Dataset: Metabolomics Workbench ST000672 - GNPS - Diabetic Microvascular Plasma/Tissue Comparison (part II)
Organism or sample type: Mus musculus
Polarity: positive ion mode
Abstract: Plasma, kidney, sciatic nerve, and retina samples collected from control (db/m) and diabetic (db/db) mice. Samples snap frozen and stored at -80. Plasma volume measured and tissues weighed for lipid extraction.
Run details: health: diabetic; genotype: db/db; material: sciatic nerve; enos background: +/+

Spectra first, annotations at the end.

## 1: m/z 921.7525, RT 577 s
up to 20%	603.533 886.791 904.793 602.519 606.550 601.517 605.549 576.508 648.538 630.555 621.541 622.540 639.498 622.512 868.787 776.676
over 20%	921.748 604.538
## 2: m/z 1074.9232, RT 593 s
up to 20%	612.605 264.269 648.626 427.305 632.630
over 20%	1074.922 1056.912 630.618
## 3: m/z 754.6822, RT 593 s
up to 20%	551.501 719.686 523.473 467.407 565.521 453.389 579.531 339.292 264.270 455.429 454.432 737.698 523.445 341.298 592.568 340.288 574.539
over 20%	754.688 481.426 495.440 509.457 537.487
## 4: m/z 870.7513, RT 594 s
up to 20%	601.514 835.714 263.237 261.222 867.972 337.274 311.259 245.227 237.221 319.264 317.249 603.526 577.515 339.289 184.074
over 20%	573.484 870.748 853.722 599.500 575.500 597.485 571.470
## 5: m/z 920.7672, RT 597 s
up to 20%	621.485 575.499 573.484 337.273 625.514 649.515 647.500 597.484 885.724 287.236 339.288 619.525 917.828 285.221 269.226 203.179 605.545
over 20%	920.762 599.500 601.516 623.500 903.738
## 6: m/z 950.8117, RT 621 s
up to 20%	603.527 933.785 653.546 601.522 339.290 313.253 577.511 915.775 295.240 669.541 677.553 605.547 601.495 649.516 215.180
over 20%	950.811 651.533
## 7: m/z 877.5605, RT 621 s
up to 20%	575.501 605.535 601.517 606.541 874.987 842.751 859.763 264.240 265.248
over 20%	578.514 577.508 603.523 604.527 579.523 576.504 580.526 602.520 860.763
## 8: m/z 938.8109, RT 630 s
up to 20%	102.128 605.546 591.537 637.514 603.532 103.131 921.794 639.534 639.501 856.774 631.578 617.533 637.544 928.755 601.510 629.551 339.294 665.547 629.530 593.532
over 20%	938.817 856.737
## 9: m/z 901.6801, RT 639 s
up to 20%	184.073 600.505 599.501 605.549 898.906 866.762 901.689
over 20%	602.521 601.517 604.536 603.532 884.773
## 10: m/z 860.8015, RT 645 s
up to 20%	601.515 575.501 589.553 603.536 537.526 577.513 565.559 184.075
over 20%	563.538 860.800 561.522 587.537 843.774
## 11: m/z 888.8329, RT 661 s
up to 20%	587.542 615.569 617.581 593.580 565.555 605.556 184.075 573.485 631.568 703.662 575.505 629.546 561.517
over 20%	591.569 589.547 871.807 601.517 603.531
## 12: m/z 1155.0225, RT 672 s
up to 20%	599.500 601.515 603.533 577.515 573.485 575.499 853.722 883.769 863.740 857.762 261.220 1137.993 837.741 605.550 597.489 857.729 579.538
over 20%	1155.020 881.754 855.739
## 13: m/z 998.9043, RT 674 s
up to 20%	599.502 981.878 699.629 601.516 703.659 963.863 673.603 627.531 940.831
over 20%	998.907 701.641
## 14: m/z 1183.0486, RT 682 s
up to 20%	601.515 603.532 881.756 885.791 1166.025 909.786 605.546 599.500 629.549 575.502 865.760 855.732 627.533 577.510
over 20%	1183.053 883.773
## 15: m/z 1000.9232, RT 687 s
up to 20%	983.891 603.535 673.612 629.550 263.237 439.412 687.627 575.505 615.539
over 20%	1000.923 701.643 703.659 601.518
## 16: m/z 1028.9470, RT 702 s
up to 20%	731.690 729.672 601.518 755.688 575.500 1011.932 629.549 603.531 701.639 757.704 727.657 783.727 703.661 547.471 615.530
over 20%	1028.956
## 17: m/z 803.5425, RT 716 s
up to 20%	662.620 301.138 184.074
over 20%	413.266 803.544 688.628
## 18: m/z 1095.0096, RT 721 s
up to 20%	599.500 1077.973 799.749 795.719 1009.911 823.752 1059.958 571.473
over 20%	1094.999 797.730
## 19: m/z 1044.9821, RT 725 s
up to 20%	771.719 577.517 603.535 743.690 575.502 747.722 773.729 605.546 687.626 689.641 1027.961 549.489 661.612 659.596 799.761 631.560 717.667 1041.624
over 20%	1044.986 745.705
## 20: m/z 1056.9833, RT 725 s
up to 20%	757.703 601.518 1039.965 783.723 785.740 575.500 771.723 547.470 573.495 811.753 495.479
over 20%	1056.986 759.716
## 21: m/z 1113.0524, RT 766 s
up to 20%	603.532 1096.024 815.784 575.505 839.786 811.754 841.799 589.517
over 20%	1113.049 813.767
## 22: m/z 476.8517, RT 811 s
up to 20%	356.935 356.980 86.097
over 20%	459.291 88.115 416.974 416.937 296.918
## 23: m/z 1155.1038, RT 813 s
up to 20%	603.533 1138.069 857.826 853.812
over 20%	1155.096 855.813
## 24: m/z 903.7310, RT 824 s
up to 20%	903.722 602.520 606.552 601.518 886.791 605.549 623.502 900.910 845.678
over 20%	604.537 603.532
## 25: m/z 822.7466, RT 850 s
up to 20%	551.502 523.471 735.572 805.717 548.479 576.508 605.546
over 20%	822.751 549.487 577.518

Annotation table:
1 (921.7525): Tentative composition C57H102NaO7+.
2 (1074.9232): Ion C66H124NO9+, likely [M+H]+ of C66H123NO9; structure open. Class: Sphingolipids. Confidence 0.96.
Peaks: 264.269 C18H34N+ | 427.305 C24H43O6+ | 630.618 C42H80NO2+ | 648.626 C42H82NO3+ | 1056.912 C66H122NO8+ loss of H2O | 1074.922 C66H124NO9+ (precursor)
Chance of each structure for C66H123NO9 [M+H]+: CCCCCCC=CCCCCCCCCCC(=O)OC1C(OCC(NC(=O)CCCCCCCCCCCCCC=CCCCCCCCC)C(O)C=CCCCCCCCCCCCCC)OC(CO)C(O)C1O (in silico) 17% | none of these 83%
3 (754.6822): Tentative composition C46H92NO6+.
Peaks: 467.407 C29H55O4+ | 481.426 C30H57O4+ | 495.440 C31H59O4+ | 509.457 C32H61O4+ | 523.473 C33H63O4+ | 537.487 C34H65O4+ | 551.501 C35H67O4+ | 565.521 C36H69O4+ | 579.531 C37H71O4+ | 754.688 C46H92NO6+ (precursor)
4 (870.7513): Level 4: C55H100NO6+.
Peaks: 261.222 C18H29O+ | 263.237 C18H31O+ | 311.259 C19H35O3+ | 337.274 C21H37O3+ | 571.470 C37H63O4+ | 597.485 C39H65O4+ | 835.714 C55H95O5+ loss of H2O + NH3 | 870.748 C55H100NO6+ (precursor)
5 (920.7672): Formula only (level 4): ion C59H102NO6+; adduct uncertain.
Peaks: 269.226 C20H29+ | 285.221 C20H29O+ | 287.236 C20H31O+ | 337.273 C21H37O3+ | 339.288 C21H39O3+ | 621.485 C41H65O4+ | 623.500 C41H67O4+ | 647.500 C43H67O4+ | 920.762 C59H102NO6+ (precursor)
6 (950.8117): Precursor ion composition C61H108NO6+; no structure assigned.
Peaks: 313.253 C22H33O+ | 339.290 C21H39O3+ | 601.522 C39H69O4+ | 603.527 C38H69NO4+• | 651.533 C43H71O4+ | 915.775 C61H103O5+ loss of H2O + NH3 | 933.785 C61H105O6+ loss of NH3 | 950.811 C61H108NO6+ (precursor)
7 (877.5605): No confident match or formula.
8 (938.8109): Composition C60H108NO6+; not identified further. Class: Glycerolipids.
Peaks: 591.537 C38H71O4+ | 593.532 C41H69O2+ | 603.532 C39H71O4+ | 629.551 C41H73O4+ | 631.578 C45H75O+ | 639.501 C41H67O5+ | 639.534 C42H71O4+ | 665.547 C44H73O4+ | 856.737 C54H98NO6+ loss of C6H10 | 856.774 C55H102NO5+ loss of C5H6O | 921.794 C60H105O6+ loss of NH3 | 938.817 C60H108NO6+ (precursor)
9 (901.6801): No annotation.
10 (860.8015): Formula only (level 4): ion C55H106NO5+; adduct uncertain.
Peaks: 561.522 C37H69O3+ | 563.538 C37H71O3+ | 575.501 C37H67O4+ | 587.537 C39H71O3+ | 589.553 C39H73O3+ | 603.536 C39H71O4+ | 860.800 C55H106NO5+ (precursor)
11 (888.8329): Composition C57H110NO5+; not identified further. Class: Glycerolipids. Confidence 0.99.
Peaks: 184.075 C12H10NO+ | 565.555 C37H73O3+ | 587.542 C39H71O3+ | 589.547 C38H71NO3+• | 591.569 C39H75O3+ | 605.556 C39H73O4+ | 615.569 C41H75O3+ | 871.807 C57H107O5+ loss of NH3
12 (1155.0225): Composition C73H136NO8+; not identified further. Class: Glycerolipids.
Peaks: 855.739 C55H99O6+ | 857.762 C55H101O6+ | 863.740 C53H99O8+ | 881.754 C56H99NO6+• | 1155.020 C73H136NO8+ (precursor)
13 (998.9043): Composition C64H120NO6+; not identified further. Class: Glycerolipids. Confidence 0.99.
Peaks: 599.502 C39H67O4+ | 601.516 C39H69O4+ | 699.629 C46H83O4+ | 701.641 C46H85O4+ | 703.659 C46H87O4+ | 998.907 C64H120NO6+ (precursor)
14 (1183.0486): Ion C75H140NO8+, likely [M+NH4]+ of C75H136O8; structure open. Class: Glycerolipids. Confidence 0.94.
Peaks: 881.756 C57H101O6+ | 883.773 C57H103O6+ | 885.791 C57H105O6+ | 909.786 C59H105O6+ | 1166.025 C75H137O8+ loss of NH3 | 1183.053 C75H140NO8+ (precursor)
15 (1000.9232): Composition C64H122NO6+; not identified further. Class: Glycerolipids.
Peaks: 601.518 C39H69O4+ | 603.535 C39H71O4+ | 701.643 C46H85O4+ | 703.659 C46H87O4+ | 1000.923 C64H122NO6+ (precursor)
16 (1028.9470): Ion C66H126NO6+, likely [M+NH4]+ of C66H122O6; structure open. Class: Glycerolipids. Confidence 0.99.
Peaks: 601.518 C39H69O4+ | 629.549 C41H73O4+ | 703.661 C46H87O4+ | 727.657 C48H87O4+ | 729.672 C48H89O4+ | 731.690 C48H91O4+ | 755.688 C50H91O4+ | 757.704 C50H93O4+ | 783.727 C52H95O4+ | 1011.932 C66H123O6+ loss of NH3 | 1028.956 C66H126NO6+ (precursor)
17 (803.5425): Composition C48H76NaO8+; not identified further. Class: Benzene and substituted derivatives. Confidence 0.98.
Peaks: 413.266 C24H38NaO4+ | 803.544 C48H76NaO8+ (precursor)
18 (1095.0096): Composition C71H132NO6+; not identified further. Class: Glycerolipids.
Peaks: 795.719 C53H95O4+ | 797.730 C52H95NO4+• | 823.752 C55H99O4+ | 1009.911 C66H121O6+ loss of C5H11N | 1077.973 C71H129O6+ loss of NH3 | 1094.999 C71H132NO6+ (precursor)
19 (1044.9821): Tentative composition C67H130NO6+.
Peaks: 575.502 C37H67O4+ | 577.517 C37H69O4+ | 603.535 C39H71O4+ | 659.596 C43H79O4+ | 661.612 C43H81O4+ | 687.626 C45H83O4+ | 689.641 C45H85O4+ | 743.690 C49H91O4+ | 745.705 C49H93O4+ | 747.722 C49H95O4+ | 771.719 C51H95O4+ | 1027.961 C67H127O6+ loss of NH3 | 1044.986 C67H130NO6+ (precursor)
20 (1056.9833): Composition C68H130NO6+; not identified further. Class: Glycerolipids. Confidence 0.99.
Peaks: 601.518 C39H69O4+ | 757.703 C50H93O4+ | 759.716 C49H93NO4+• | 771.723 C51H95O4+ | 783.723 C52H95O4+ | 785.740 C52H97O4+ | 1039.965 C68H127O6+ loss of NH3 | 1056.986 C68H130NO6+ (precursor)
21 (1113.0524): Ion C72H138NO6+, likely [M+NH4]+ of C72H134O6; structure open. Class: Glycerolipids. Confidence 0.94.
Peaks: 813.767 C54H101O4+ | 815.784 C54H103O4+ | 1096.024 C72H135O6+ loss of NH3 | 1113.049 C72H138NO6+ (precursor)
22 (476.8517): No confident match or formula.
23 (1155.1038): Ion C75H144NO6+, likely [M+NH4]+ of C75H140O6; structure open. Class: Glycerolipids.
Peaks: 855.813 C57H107O4+ | 1138.069 C75H141O6+ loss of NH3 | 1155.096 C75H144NO6+ (precursor)
24 (903.7310): Unassigned.
25 (822.7466): Ion C51H100NO6+, likely [M+NH4]+ of C51H96O6; structure open. Class: Glycerolipids. Confidence 0.98.
Peaks: 523.471 C33H63O4+ | 549.487 C35H65O4+ | 551.502 C35H67O4+ | 577.518 C37H69O4+ | 822.751 C51H100NO6+ (precursor)
